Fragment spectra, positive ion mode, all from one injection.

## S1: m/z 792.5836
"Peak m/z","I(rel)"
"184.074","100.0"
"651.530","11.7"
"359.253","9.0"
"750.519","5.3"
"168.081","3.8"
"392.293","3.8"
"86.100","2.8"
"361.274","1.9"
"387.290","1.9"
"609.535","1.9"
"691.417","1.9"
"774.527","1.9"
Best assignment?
Lipid: PC O-38:6 (C46H82NO7P, [M+H]+). Retention time: 2.1 min.
Peak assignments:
- 184.074 C5H15NO4P+

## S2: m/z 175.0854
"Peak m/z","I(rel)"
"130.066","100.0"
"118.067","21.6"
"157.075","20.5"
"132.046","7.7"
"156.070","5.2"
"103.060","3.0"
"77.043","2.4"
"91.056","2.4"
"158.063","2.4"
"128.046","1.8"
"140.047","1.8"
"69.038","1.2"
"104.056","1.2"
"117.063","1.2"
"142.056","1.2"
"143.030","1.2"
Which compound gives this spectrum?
C10H11N2O+; most likely C10H10N2O as [M+H]+. No structure assigned. Retention time: 2.2 min.
Peak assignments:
- 132.046 C8H6NO+ loss of C2H5N
- 130.066 C9H8N+ loss of CH3NO
- 118.067 C8H8N+ loss of C2H3NO
Possible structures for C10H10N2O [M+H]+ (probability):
- 2-amino-1-(1H-indol-3-yl)ethanone, NCC(=O)c1c[nH]c2ccccc12: 16%
- none of these: 84%

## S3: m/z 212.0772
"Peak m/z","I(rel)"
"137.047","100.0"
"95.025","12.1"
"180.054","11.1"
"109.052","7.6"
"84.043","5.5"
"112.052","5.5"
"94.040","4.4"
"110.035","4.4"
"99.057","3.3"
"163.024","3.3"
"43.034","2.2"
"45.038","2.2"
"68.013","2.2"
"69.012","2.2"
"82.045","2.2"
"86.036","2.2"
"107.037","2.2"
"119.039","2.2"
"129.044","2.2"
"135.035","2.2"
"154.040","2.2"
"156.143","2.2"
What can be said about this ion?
C7H10N5O3+; most likely C7H9N5O3 as [M+H]+. No structure assigned. Retention time: 2.2 min.
Peak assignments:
- 180.054 C6H6N5O2+ loss of CH4O
- 137.047 C5H5N4O+ loss of C2H5NO2
- 112.052 C4H6N3O+
- 110.035 C4H4N3O+
- 109.052 C4H5N4+
- 95.025 C4H3N2O+
- 94.040 C4H4N3+

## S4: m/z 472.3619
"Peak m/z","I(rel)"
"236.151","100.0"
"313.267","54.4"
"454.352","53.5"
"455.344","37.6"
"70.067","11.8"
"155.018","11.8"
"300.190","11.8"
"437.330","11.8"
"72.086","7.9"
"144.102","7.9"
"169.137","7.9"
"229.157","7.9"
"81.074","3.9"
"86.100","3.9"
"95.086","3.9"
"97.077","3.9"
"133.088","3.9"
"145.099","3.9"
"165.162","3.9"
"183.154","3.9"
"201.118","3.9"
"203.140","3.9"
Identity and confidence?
LDGTS 16:1, C26H49NO6, [M+H]+; lyso-DGTS or lyso-DGTA betaine lipid by its class-specific fragments. Retention time: 2.1 min.
Peak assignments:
- 455.344 C26H47O6+ loss of NH3
- 454.352 C26H48NO5+ loss of H2O
- 437.330 C26H45O5+ loss of H2O + NH3
- 236.151 C10H22NO5+
- 144.102 C7H14NO2+
- 70.067 C4H8N+

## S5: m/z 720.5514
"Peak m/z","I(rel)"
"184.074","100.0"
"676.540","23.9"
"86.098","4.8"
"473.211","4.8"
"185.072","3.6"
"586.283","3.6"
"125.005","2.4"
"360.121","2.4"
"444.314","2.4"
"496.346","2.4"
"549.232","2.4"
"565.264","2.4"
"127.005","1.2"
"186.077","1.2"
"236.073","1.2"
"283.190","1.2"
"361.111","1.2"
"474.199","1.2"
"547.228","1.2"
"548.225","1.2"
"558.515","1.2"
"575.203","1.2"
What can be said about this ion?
PC 31:0, C39H78NO8P, [M+H]+; phosphatidylcholine by its class-specific fragments. Retention time: 2.2 min.
Peak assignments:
- 184.074 C5H15NO4P+
- 86.098 C5H12N+

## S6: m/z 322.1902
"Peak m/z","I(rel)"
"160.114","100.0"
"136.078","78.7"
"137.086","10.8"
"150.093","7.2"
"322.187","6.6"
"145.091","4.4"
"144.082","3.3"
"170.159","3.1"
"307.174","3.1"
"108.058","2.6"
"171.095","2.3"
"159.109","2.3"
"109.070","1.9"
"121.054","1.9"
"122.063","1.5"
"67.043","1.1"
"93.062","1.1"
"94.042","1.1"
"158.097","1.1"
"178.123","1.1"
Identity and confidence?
Composition C20H24N3O+; not identified further. Retention time: 2.2 min.
Peak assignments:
- 160.114 C11H14N+
- 150.093 C9H12NO+
- 136.078 C8H10NO+

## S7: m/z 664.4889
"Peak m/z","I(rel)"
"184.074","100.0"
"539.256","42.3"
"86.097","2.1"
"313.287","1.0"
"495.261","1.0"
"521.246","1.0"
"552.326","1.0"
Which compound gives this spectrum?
PC 27:0, C35H70NO8P, [M+H]+; phosphatidylcholine by its class-specific fragments. Retention time: 2.2 min.
Peak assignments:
- 184.074 C5H15NO4P+

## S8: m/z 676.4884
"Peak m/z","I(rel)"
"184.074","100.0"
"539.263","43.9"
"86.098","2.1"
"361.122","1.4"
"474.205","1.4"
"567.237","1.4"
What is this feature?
phosphatidylcholine; PC 28:1; C36H70NO8P; [M+H]+. Retention time: 2.1 min.
Peak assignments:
- 184.074 C5H15NO4P+

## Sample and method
Species: Haliotis discus hannai
MS platform: ABI Sciex 5600 TripleTOF
Acclimation: 30 °C for 62 days
Treatment: 31 °C acute heat for 3 hours
Method: positive ion mode, HILIC
Material: hepatopancreas
This injection: heat exposure: group H exposure to 31°C for 3hours; chromatography: HILIC; Acquity UPLC BEH Amide (100 x 2.1mm, 1.7µm)
Data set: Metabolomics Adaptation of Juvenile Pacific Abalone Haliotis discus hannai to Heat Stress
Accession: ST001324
